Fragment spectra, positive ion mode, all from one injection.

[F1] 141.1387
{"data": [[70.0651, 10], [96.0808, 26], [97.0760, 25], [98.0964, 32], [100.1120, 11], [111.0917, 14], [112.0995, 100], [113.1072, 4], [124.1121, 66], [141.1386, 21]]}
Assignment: Likely formula C8H16N2 ([M+H]+, ion C8H17N2+). Estimated probability 0.98. Eluted at 2197 s.
Peak formulas, by exact mass: 141.1386 = C8H17N2+ precursor; 124.1121 = C8H14N+; 113.1072 = C6H13N2+; 111.0917 = C6H11N2+; 100.1120 = C6H14N+; 98.0964 = C6H12N+; 97.0760 = C5H9N2+; 96.0808 = C6H10N+; 70.0651 = C4H8N+

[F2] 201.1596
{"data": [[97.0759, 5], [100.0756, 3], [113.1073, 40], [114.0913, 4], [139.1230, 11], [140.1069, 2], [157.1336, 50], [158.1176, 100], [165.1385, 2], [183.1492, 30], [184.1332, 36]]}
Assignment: Composition C10H21N2O2+; not identified further. Estimated probability 0.99. Eluted at 2202 s.
Peak formulas, by exact mass: 184.1332 = C10H18NO2+; 183.1492 = C10H19N2O+; 158.1176 = C8H16NO2+; 157.1336 = C8H17N2O+; 139.1230 = C8H15N2+; 113.1073 = C6H13N2+; 97.0759 = C5H9N2+

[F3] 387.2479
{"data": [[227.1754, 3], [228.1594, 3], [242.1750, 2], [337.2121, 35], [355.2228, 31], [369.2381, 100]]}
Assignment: Likely formula C19H34N2O6 ([M+H]+, ion C19H35N2O6+). Estimated probability 0.99. Eluted at 2213 s.
Peak formulas, by exact mass: 369.2381 = C19H33N2O5+; 355.2228 = C18H31N2O5+; 337.2121 = C18H29N2O4+
Chance of each structure for C19H34N2O6 [M+H]+: COC(=O)CCCCC(=O)NCCCCCCNC(=O)CCCCC(=O)O (in silico) (14%); none of these (86%)

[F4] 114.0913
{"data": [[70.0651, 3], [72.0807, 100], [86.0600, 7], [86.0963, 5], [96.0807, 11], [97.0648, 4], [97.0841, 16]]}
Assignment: Composition C6H12NO+; not identified further. Estimated probability 1.00. Eluted at 2224 s.
Peak formulas, by exact mass: 97.0648 = C6H9O+; 96.0807 = C6H10N+; 86.0963 = C5H12N+; 86.0600 = C4H8NO+; 72.0807 = C4H10N+

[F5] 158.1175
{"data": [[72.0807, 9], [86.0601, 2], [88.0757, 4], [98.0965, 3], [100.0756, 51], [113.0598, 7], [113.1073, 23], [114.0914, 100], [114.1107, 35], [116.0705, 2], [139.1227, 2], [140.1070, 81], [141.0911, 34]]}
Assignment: Likely formula C8H15NO2 ([M+H]+, ion C8H16NO2+). Estimated probability 0.88. Eluted at 2192 s.
Peak formulas, by exact mass: 141.0911 = C8H13O2+; 140.1070 = C8H14NO+; 114.0914 = C6H12NO+; 113.0598 = C6H9O2+; 100.0756 = C5H10NO+; 88.0757 = C4H10NO+; 72.0807 = C4H10N+

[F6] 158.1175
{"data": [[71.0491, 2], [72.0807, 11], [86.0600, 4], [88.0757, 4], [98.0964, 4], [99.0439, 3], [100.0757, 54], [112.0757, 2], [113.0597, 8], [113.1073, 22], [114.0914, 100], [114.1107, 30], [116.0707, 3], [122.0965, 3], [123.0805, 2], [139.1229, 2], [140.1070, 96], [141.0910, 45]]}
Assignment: Likely formula C8H15NO2 ([M+H]+, ion C8H16NO2+). Estimated probability 0.88. Eluted at 2224 s.
Peak formulas, by exact mass: 141.0910 = C8H13O2+; 140.1070 = C8H14NO+; 114.0914 = C6H12NO+; 113.0597 = C6H9O2+; 100.0757 = C5H10NO+; 88.0757 = C4H10NO+; 72.0807 = C4H10N+

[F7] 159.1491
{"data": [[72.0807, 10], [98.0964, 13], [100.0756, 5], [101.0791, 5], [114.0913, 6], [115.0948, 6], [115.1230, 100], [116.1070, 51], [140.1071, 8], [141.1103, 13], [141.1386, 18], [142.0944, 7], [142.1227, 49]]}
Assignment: Likely formula C8H18N2O ([M+H]+, ion C8H19N2O+). Estimated probability 0.97. Eluted at 2264 s.
Peak formulas, by exact mass: 142.1227 = C8H16NO+; 141.1386 = C8H17N2+; 116.1070 = C6H14NO+; 115.1230 = C6H15N2+; 114.0913 = C6H12NO+; 100.0756 = C5H10NO+; 98.0964 = C6H12N+; 72.0807 = C4H10N+

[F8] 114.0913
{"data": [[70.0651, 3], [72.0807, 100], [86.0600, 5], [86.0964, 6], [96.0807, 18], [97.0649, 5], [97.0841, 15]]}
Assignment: Composition C6H12NO+; not identified further. Estimated probability 1.00. Eluted at 2255 s.
Peak formulas, by exact mass: 97.0649 = C6H9O+; 96.0807 = C6H10N+; 86.0964 = C5H12N+; 86.0600 = C4H8NO+; 72.0807 = C4H10N+

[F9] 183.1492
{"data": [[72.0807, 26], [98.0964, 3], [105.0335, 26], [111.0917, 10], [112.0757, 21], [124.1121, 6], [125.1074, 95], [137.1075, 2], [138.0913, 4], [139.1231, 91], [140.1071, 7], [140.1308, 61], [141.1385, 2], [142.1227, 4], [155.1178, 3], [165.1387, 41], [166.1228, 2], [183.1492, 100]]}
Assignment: Composition C10H19N2O+; not identified further. Estimated probability 1.00. Eluted at 2230 s.
Peak formulas, by exact mass: 183.1492 = C10H19N2O+ precursor; 165.1387 = C10H17N2+; 142.1227 = C8H16NO+; 140.1071 = C8H14NO+; 139.1231 = C8H15N2+; 138.0913 = C8H12NO+; 125.1074 = C7H13N2+; 124.1121 = C8H14N+; 112.0757 = C6H10NO+; 111.0917 = C6H11N2+; 72.0807 = C4H10N+

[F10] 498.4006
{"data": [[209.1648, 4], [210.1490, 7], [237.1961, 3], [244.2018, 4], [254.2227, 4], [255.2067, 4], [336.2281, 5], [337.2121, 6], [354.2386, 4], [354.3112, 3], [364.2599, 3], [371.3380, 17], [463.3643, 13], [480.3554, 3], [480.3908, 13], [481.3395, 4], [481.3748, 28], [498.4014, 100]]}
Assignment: Likely formula C26H51N5O4 ([M+H]+, ion C26H52N5O4+). Estimated probability 0.98. Eluted at 2203 s.
Peak formulas, by exact mass: 498.4014 = C26H52N5O4+ precursor; 481.3748 = C26H49N4O4+; 480.3908 = C26H50N5O3+; 463.3643 = C26H47N4O3+; 371.3380 = C20H43N4O2+; 364.2599 = C22H36O4+•; 354.3112 = C20H40N3O2+; 354.2386 = C18H32N3O4+; 336.2281 = C20H32O4+•; 255.2067 = C14H27N2O2+; 254.2227 = C14H28N3O+; 244.2018 = C12H26N3O2+; 237.1961 = C14H25N2O+; 210.1490 = C12H20NO2+; 209.1648 = C12H21N2O+

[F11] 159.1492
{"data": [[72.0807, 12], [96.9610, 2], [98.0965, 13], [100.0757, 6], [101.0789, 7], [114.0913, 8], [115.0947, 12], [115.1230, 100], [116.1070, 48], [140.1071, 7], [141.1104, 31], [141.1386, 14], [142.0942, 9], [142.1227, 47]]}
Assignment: Likely formula C8H18N2O ([M+H]+, ion C8H19N2O+). Estimated probability 0.97. Eluted at 2232 s.
Peak formulas, by exact mass: 142.1227 = C8H16NO+; 141.1386 = C8H17N2+; 116.1070 = C6H14NO+; 115.1230 = C6H15N2+; 114.0913 = C6H12NO+; 100.0757 = C5H10NO+; 98.0965 = C6H12N+; 72.0807 = C4H10N+

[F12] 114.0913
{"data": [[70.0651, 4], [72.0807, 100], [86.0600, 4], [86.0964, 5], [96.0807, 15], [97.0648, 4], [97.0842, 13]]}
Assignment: Composition C6H12NO+; not identified further. Estimated probability 1.00. Eluted at 2192 s.
Peak formulas, by exact mass: 96.0807 = C6H10N+; 86.0964 = C5H12N+; 86.0600 = C4H8NO+; 72.0807 = C4H10N+; 70.0651 = C4H8N+

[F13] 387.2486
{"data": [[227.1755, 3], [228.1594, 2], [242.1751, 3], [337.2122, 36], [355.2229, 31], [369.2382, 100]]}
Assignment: Likely formula C19H34N2O6 ([M+H]+, ion C19H35N2O6+). Estimated probability 0.99. Eluted at 2244 s.
Peak formulas, by exact mass: 369.2382 = C19H33N2O5+; 355.2229 = C18H31N2O5+; 337.2122 = C18H29N2O4+
Chance of each structure for C19H34N2O6 [M+H]+: COC(=O)CCCCC(=O)NCCCCCCNC(=O)CCCCC(=O)O (in silico) (14%); none of these (86%)

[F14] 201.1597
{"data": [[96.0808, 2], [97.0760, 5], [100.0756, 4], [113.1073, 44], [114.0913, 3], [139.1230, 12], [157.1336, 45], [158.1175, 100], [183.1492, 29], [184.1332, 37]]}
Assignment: Composition C10H21N2O2+; not identified further. Estimated probability 0.99. Eluted at 2233 s.
Peak formulas, by exact mass: 184.1332 = C10H18NO2+; 183.1492 = C10H19N2O+; 158.1175 = C8H16NO2+; 157.1336 = C8H17N2O+; 139.1230 = C8H15N2+; 113.1073 = C6H13N2+; 97.0760 = C5H9N2+

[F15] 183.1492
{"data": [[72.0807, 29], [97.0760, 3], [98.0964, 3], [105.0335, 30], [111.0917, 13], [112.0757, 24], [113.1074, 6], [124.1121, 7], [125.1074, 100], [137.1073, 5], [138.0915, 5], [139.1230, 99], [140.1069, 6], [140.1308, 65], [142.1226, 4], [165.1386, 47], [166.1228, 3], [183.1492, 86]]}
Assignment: Composition C10H19N2O+; not identified further. Estimated probability 1.00. Eluted at 2190 s.
Peak formulas, by exact mass: 183.1492 = C10H19N2O+ precursor; 165.1386 = C10H17N2+; 140.1069 = C8H14NO+; 139.1230 = C8H15N2+; 138.0915 = C8H12NO+; 137.1073 = C8H13N2+; 125.1074 = C7H13N2+; 124.1121 = C8H14N+; 113.1074 = C6H13N2+; 112.0757 = C6H10NO+; 111.0917 = C6H11N2+; 72.0807 = C4H10N+

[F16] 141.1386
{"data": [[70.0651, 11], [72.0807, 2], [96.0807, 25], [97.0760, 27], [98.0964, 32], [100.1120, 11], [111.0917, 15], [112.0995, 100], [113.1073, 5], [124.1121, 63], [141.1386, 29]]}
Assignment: Likely formula C8H16N2 ([M+H]+, ion C8H17N2+). Estimated probability 0.98. Eluted at 2228 s.
Peak formulas, by exact mass: 141.1386 = C8H17N2+ precursor; 124.1121 = C8H14N+; 113.1073 = C6H13N2+; 111.0917 = C6H11N2+; 100.1120 = C6H14N+; 98.0964 = C6H12N+; 97.0760 = C5H9N2+; 96.0807 = C6H10N+; 70.0651 = C4H8N+

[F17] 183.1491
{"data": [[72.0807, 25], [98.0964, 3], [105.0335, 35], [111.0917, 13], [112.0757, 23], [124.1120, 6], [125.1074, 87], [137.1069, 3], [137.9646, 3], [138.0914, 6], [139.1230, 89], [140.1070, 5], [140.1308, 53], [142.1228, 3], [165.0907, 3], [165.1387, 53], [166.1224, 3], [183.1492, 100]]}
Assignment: Composition C10H19N2O+; not identified further. Estimated probability 1.00. Eluted at 2260 s.
Peak formulas, by exact mass: 183.1492 = C10H19N2O+ precursor; 165.1387 = C10H17N2+; 140.1070 = C8H14NO+; 139.1230 = C8H15N2+; 138.0914 = C8H12NO+; 125.1074 = C7H13N2+; 124.1120 = C8H14N+; 112.0757 = C6H10NO+; 111.0917 = C6H11N2+; 72.0807 = C4H10N+

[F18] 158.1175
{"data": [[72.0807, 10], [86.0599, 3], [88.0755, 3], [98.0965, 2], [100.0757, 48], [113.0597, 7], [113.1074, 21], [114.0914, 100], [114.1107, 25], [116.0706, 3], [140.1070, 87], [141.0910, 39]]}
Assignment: Likely formula C8H15NO2 ([M+H]+, ion C8H16NO2+). Estimated probability 0.88. Eluted at 2256 s.
Peak formulas, by exact mass: 141.0910 = C8H13O2+; 140.1070 = C8H14NO+; 114.0914 = C6H12NO+; 113.0597 = C6H9O2+; 100.0757 = C5H10NO+; 72.0807 = C4H10N+

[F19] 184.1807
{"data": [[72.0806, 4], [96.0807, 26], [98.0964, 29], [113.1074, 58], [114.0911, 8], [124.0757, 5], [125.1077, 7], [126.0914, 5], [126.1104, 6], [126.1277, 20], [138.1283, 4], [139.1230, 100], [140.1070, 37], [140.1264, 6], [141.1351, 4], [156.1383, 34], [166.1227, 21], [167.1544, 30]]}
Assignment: Composition C10H22N3+; not identified further. Estimated probability 0.99. Eluted at 2261 s.
Peak formulas, by exact mass: 167.1544 = C10H19N2+; 139.1230 = C8H15N2+; 126.1277 = C8H16N+; 125.1077 = C7H13N2+; 113.1074 = C6H13N2+; 98.0964 = C6H12N+; 96.0807 = C6H10N+

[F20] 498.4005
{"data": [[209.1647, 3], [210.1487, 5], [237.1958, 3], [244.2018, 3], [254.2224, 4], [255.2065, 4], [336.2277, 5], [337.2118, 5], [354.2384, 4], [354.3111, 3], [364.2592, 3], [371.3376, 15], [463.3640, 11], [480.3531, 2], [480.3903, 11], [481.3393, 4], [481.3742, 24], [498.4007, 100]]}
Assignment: Likely formula C26H51N5O4 ([M+H]+, ion C26H52N5O4+). Estimated probability 0.98. Eluted at 2234 s.
Peak formulas, by exact mass: 498.4007 = C26H52N5O4+ precursor; 481.3742 = C26H49N4O4+; 480.3903 = C26H50N5O3+; 463.3640 = C26H47N4O3+; 371.3376 = C20H43N4O2+; 364.2592 = C22H36O4+•; 354.3111 = C20H40N3O2+; 354.2384 = C18H32N3O4+; 336.2277 = C20H32O4+•; 255.2065 = C14H27N2O2+; 254.2224 = C14H28N3O+; 244.2018 = C12H26N3O2+; 237.1958 = C14H25N2O+; 210.1487 = C12H20NO2+; 209.1647 = C12H21N2O+

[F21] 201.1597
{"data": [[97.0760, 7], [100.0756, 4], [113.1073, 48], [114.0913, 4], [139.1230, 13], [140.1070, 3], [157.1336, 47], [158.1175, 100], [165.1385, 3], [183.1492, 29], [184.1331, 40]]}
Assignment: Composition C10H21N2O2+; not identified further. Estimated probability 0.99. Eluted at 2264 s.
Peak formulas, by exact mass: 184.1331 = C10H18NO2+; 183.1492 = C10H19N2O+; 158.1175 = C8H16NO2+; 157.1336 = C8H17N2O+; 139.1230 = C8H15N2+; 113.1073 = C6H13N2+; 97.0760 = C5H9N2+

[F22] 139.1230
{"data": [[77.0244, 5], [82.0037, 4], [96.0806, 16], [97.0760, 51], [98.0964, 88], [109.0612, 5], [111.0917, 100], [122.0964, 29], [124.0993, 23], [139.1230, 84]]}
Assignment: Composition C8H15N2+; not identified further. Estimated probability 1.00. Eluted at 2196 s.
Peak formulas, by exact mass: 139.1230 = C8H15N2+ precursor; 122.0964 = C8H12N+; 111.0917 = C6H11N2+; 98.0964 = C6H12N+; 97.0760 = C5H9N2+; 96.0806 = C6H10N+

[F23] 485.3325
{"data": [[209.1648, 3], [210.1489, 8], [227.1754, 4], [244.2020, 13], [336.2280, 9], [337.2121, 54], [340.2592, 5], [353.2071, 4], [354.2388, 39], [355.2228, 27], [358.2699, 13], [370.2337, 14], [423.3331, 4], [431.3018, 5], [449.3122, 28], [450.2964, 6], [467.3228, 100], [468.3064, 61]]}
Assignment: Likely formula C24H44N4O6 ([M+H]+, ion C24H45N4O6+). Estimated probability 0.98. Eluted at 2248 s.
Peak formulas, by exact mass: 468.3064 = C24H42N3O6+; 467.3228 = C24H43N4O5+; 450.2964 = C24H40N3O5+; 449.3122 = C24H41N4O4+; 431.3018 = C24H39N4O3+; 423.3331 = C23H43N4O3+; 370.2337 = C18H32N3O5+; 358.2699 = C18H36N3O4+; 355.2228 = C18H31N2O5+; 354.2388 = C18H32N3O4+; 353.2071 = C18H29N2O5+; 340.2592 = C18H34N3O3+; 337.2121 = C18H29N2O4+; 336.2280 = C18H30N3O3+; 244.2020 = C12H26N3O2+; 227.1754 = C12H23N2O2+; 210.1489 = C12H20NO2+

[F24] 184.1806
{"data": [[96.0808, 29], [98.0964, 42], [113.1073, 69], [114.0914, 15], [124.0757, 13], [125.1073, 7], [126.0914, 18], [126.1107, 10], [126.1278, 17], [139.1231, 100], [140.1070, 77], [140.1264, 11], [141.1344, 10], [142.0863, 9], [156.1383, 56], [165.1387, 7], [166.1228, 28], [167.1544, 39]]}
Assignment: Composition C10H22N3+; not identified further. Estimated probability 0.99. Eluted at 2186 s.
Peak formulas, by exact mass: 167.1544 = C10H19N2+; 139.1231 = C8H15N2+; 126.1278 = C8H16N+; 125.1073 = C7H13N2+; 113.1073 = C6H13N2+; 98.0964 = C6H12N+; 96.0808 = C6H10N+

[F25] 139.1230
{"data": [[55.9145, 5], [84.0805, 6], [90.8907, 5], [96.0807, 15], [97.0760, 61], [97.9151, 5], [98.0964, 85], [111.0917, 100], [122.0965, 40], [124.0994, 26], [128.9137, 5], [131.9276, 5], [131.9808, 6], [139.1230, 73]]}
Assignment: Composition C8H15N2+; not identified further. Estimated probability 1.00. Eluted at 2228 s.
Peak formulas, by exact mass: 139.1230 = C8H15N2+ precursor; 122.0965 = C8H12N+; 111.0917 = C6H11N2+; 98.0964 = C6H12N+; 97.0760 = C5H9N2+; 96.0807 = C6H10N+; 84.0805 = C5H10N+

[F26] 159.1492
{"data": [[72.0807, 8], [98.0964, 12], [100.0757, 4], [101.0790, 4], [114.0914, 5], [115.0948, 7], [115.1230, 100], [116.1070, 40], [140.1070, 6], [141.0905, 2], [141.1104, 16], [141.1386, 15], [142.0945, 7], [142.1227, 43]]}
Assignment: Likely formula C8H18N2O ([M+H]+, ion C8H19N2O+). Estimated probability 0.97. Eluted at 2201 s.
Peak formulas, by exact mass: 142.1227 = C8H16NO+; 141.1386 = C8H17N2+; 116.1070 = C6H14NO+; 115.1230 = C6H15N2+; 114.0914 = C6H12NO+; 100.0757 = C5H10NO+; 98.0964 = C6H12N+; 72.0807 = C4H10N+

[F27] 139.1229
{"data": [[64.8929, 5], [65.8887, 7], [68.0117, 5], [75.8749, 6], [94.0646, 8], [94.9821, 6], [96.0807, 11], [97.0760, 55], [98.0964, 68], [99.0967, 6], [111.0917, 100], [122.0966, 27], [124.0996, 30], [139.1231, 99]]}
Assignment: Composition C8H15N2+; not identified further. Estimated probability 1.00. Eluted at 2259 s.
Peak formulas, by exact mass: 139.1231 = C8H15N2+ precursor; 122.0966 = C8H12N+; 111.0917 = C6H11N2+; 98.0964 = C6H12N+; 97.0760 = C5H9N2+; 96.0807 = C6H10N+; 94.0646 = C6H8N+

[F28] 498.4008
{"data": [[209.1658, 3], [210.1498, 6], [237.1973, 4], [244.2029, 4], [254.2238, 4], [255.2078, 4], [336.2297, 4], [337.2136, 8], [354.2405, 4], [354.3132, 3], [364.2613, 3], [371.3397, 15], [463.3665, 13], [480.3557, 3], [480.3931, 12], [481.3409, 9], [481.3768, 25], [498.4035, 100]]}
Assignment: Likely formula C26H51N5O4 ([M+H]+, ion C26H52N5O4+). Estimated probability 0.98. Eluted at 2263 s.
Peak formulas, by exact mass: 498.4035 = C26H52N5O4+ precursor; 481.3768 = C26H49N4O4+; 480.3931 = C26H50N5O3+; 463.3665 = C26H47N4O3+; 364.2613 = C22H36O4+•; 354.2405 = C18H32N3O4+; 336.2297 = C20H32O4+•; 255.2078 = C14H27N2O2+; 254.2238 = C14H28N3O+; 244.2029 = C12H26N3O2+; 237.1973 = C14H25N2O+; 210.1498 = C12H20NO2+; 209.1658 = C12H21N2O+

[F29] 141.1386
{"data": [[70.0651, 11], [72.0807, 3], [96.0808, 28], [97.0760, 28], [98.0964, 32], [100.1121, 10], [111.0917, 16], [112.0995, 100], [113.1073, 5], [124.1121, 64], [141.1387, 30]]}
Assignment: Likely formula C8H16N2 ([M+H]+, ion C8H17N2+). Estimated probability 0.98. Eluted at 2259 s.
Peak formulas, by exact mass: 141.1387 = C8H17N2+ precursor; 124.1121 = C8H14N+; 113.1073 = C6H13N2+; 111.0917 = C6H11N2+; 100.1121 = C6H14N+; 98.0964 = C6H12N+; 97.0760 = C5H9N2+; 96.0808 = C6H10N+; 70.0651 = C4H8N+

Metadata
Source given for the study: environmental samples
Acquired on: LTQ Orbitrap Velos Pro
Preparation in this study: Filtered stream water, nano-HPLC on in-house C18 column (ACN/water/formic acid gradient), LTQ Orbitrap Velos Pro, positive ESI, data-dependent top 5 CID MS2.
Study design: Stream water from hydraulic-fracturing-impacted and unimpacted streams was amended with the biocide DBNPA and incubated in microcosms. The study looks for DBNPA degradation products and brominated by-products over time in biotic and abiotic microcosms.
Material: stream water
Treatment: DBNPA biocide
Microcosm type: abiotic
Setting: West Elk stream
Time: day 0
Health: hydraulic fracturing unimpacted
Dataset: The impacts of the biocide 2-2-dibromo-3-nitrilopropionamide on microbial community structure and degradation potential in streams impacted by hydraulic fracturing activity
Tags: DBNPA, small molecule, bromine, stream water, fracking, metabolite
